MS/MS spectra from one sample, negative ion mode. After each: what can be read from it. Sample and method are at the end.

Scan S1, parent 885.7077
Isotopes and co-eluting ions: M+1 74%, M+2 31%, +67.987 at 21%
m=78.958;h=3,m=168.042;h=9 = C4H11NO4P-,m=301.239;h=1,m=825.686;h=100 = C48H94N2O6P- loss of C2H4O2
Interpretation: Lipid SM 44:2;O2 (C49H97N2O6P, [M+HCOO]-); chains and positions are not fixed. Eluted at 775 s. CE 25.

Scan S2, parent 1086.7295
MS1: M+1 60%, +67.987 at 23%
m=89.023;h=3,m=101.023;h=4,m=112.985;h=100 = C2H2NaO4-,m=113.023;h=3,m=119.034;h=2,m=143.034;h=2,m=179.055;h=4 = C6H11O6-,m=204.798;h=2,m=243.047;h=3,m=301.212;h=3,m=407.430;h=2,m=444.770;h=2,m=563.867;h=2,m=648.630;h=3,m=792.671;h=2,m=810.685;h=5 = C48H92NO8-,m=951.473;h=2,m=972.736;h=44 = C54H102NO13-,m=994.714;h=7
Interpretation: Composition C56H105NNaO17-; not identified further. Another ion of the same compound would help confirm this. Eluted at 777 s. CE 25.

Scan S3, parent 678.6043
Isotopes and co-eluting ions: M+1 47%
m=158.145;h=1,m=235.207;h=4 = C16H27O-,m=261.222;h=4,m=335.333;h=3,m=352.358;h=4 = C23H46NO-,m=353.344;h=3,m=378.374;h=14 = C25H48NO-,m=394.368;h=2,m=584.575;h=2,m=600.578;h=2,m=602.588;h=6 = C40H76NO2- loss of C2H4O3,m=632.599;h=100 = C41H78NO3- loss of CH2O2
Interpretation: Composition C42H80NO5-; not identified further. Eluted at 777 s. CE 25.

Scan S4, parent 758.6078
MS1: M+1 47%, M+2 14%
m=110.941;h=1,m=112.985;h=2,m=145.906;h=1,m=153.880;h=1,m=162.893;h=5,m=255.234;h=3,m=281.219;h=2,m=281.248;h=100 = C18H33O2-,m=281.285;h=2,m=309.280;h=50 = C20H37O2-,m=337.313;h=3,m=448.320;h=3 = C23H47NO5P-,m=466.331;h=4,m=476.352;h=4,m=494.361;h=8 = C25H53NO6P-,m=563.112;h=2,m=674.721;h=2,m=758.611;h=58 = C43H85NO7P- precursor
Interpretation: C43H86NO7P, seen as [M-H]-: PE O-38:1. Sum composition; the individual chains are not resolved. Belongs to ether phosphatidylethanolamine. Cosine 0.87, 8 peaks. Eluted at 780 s. CE 25.

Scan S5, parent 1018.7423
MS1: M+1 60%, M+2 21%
m=83.012;h=1,m=85.028;h=1,m=87.008;h=2,m=89.023;h=20,m=97.028;h=1,m=101.023;h=18 = C4H5O3-,m=108.081;h=3,m=113.023;h=12 = C5H5O3-,m=119.034;h=10 = C4H7O4-,m=131.034;h=3,m=143.034;h=6 = C6H7O4-,m=149.044;h=1,m=161.045;h=9 = C6H9O5-,m=179.055;h=12 = C6H11O6-,m=221.066;h=1,m=243.179;h=2,m=243.203;h=1,m=267.967;h=1,m=297.153;h=1,m=301.226;h=3,m=367.358;h=4,m=392.388;h=1,m=570.794;h=1,m=648.632;h=15,m=792.673;h=10 = C48H90NO7-,m=810.686;h=15,m=972.737;h=100 = C54H102NO13- loss of CH2O2
Interpretation: Composition C55H104NO15-; not identified further. Class: Sphingolipids. Eluted at 782 s. CE 25.

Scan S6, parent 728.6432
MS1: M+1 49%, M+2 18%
m=78.958;h=2,m=80.916;h=1,m=101.023;h=2,m=190.105;h=1,m=272.099;h=1,m=281.249;h=2,m=301.212;h=3,m=366.375;h=4,m=367.358;h=18 = C24H47O2-,m=408.384;h=4 = C26H50NO2-,m=410.401;h=7 = C26H52NO2-,m=422.400;h=15 = C27H52NO2-,m=434.400;h=3,m=438.394;h=2,m=628.604;h=2,m=664.626;h=3,m=682.636;h=100 = C42H84NO5- loss of CH2O2,m=698.519;h=2,m=713.542;h=20
Interpretation: Composition C43H86NO7-; not identified further. Class: Sphingolipids. Eluted at 786 s. CE 25.

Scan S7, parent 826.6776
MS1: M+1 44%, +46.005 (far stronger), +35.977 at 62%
m=85.028;h=2,m=87.007;h=2,m=89.023;h=34,m=91.858;h=2,m=95.013;h=2,m=101.023;h=35 = C4H5O3-,m=113.023;h=19 = C5H5O3-,m=119.034;h=17 = C4H7O4-,m=131.034;h=3,m=143.034;h=5,m=149.045;h=2,m=161.045;h=5 = C6H9O5-,m=179.056;h=9 = C6H11O6-,m=239.238;h=2,m=255.233;h=10 = C16H31O2-,m=279.233;h=4 = C18H31O2-,m=280.264;h=5 = C18H34NO-,m=301.229;h=4,m=303.233;h=32 = C20H31O2-,m=306.868;h=1,m=337.347;h=4 = C23H45O-,m=383.351;h=4,m=408.383;h=6,m=412.235;h=2,m=646.488;h=2,m=646.523;h=1,m=646.614;h=66 = C42H80NO3-,m=664.625;h=9 = C42H82NO4-,m=665.465;h=2,m=665.609;h=2,m=766.538;h=16,m=826.678;h=100 = C48H92NO9- precursor
Interpretation: Likely formula C48H93NO9 ([M-H]-, ion C48H92NO9-). Class: Sphingolipids. Eluted at 789 s. CE 25.

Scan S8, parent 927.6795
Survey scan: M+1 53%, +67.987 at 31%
m=112.985;h=100 = C2H2NaO4-,m=301.233;h=1,m=799.670;h=23 = C46H92N2O6P-
Interpretation: Composition C49H97N2NaO10P-; not identified further. Another ion of the same compound would help confirm this. Eluted at 791 s. CE 25.

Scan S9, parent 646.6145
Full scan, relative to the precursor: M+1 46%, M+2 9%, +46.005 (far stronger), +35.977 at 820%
m=237.222;h=13 = C16H29O-,m=250.254;h=1,m=263.238;h=13 = C18H31O-,m=266.249;h=2 = C17H32NO-,m=268.264;h=1,m=298.275;h=1,m=347.332;h=10 = C24H43O-,m=364.358;h=11 = C24H46NO-,m=365.342;h=8 = C24H45O2-,m=390.374;h=48 = C26H48NO-,m=406.369;h=8 = C26H48NO2-,m=598.594;h=6 = C41H76NO- loss of CH4O2,m=614.589;h=8 = C41H76NO2- loss of CH4O,m=616.604;h=14 = C41H78NO2- loss of CH2O,m=628.604;h=1,m=646.614;h=100 = C42H80NO3- precursor
Interpretation: Composition C42H80NO3-; not identified further. Class: Sphingolipids. Eluted at 793 s. CE 25.

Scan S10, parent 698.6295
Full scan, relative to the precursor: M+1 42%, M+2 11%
m=163.152;h=1,m=255.233;h=1,m=267.233;h=9 = C17H31O2-,m=301.214;h=2,m=352.358;h=3,m=353.342;h=9 = C23H45O2-,m=378.374;h=1,m=394.369;h=2,m=396.385;h=15 = C25H50NO2-,m=408.385;h=14 = C26H50NO2-,m=616.606;h=4,m=620.599;h=2,m=634.618;h=2,m=652.625;h=100 = C41H82NO4- loss of CH2O2
Interpretation: Composition C42H84NO6-; not identified further. Class: Sphingolipids. Eluted at 797 s. CE 25.

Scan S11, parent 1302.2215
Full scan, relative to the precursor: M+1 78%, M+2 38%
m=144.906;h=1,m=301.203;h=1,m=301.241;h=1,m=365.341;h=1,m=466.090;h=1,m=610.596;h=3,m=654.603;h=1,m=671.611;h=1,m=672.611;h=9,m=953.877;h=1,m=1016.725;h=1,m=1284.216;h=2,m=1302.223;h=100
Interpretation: No annotation. Eluted at 797 s. CE 25.

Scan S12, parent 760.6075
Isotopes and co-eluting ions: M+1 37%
m=96.959;h=1,m=112.985;h=100 = C2F3O2-,m=139.006;h=6,m=301.220;h=1,m=714.662;h=1
Interpretation: Lipid Cer 42:2;O2 (C42H81NO3, [M+CF3COO]-); chains and positions are not fixed. Another ion of the same compound would help confirm this. Eluted at 799 s. CE 25.

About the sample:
Acquired on: Thermo Q Exactive Plus Orbitrap
Run type: pooled QC
Method: negative mode, reversed phase C18
Sample metadata: material: Liver; chromatography: Reversed phase; ACQUITY UPLC CSH C18 (100 x 2.1mm,1.7um)
Study: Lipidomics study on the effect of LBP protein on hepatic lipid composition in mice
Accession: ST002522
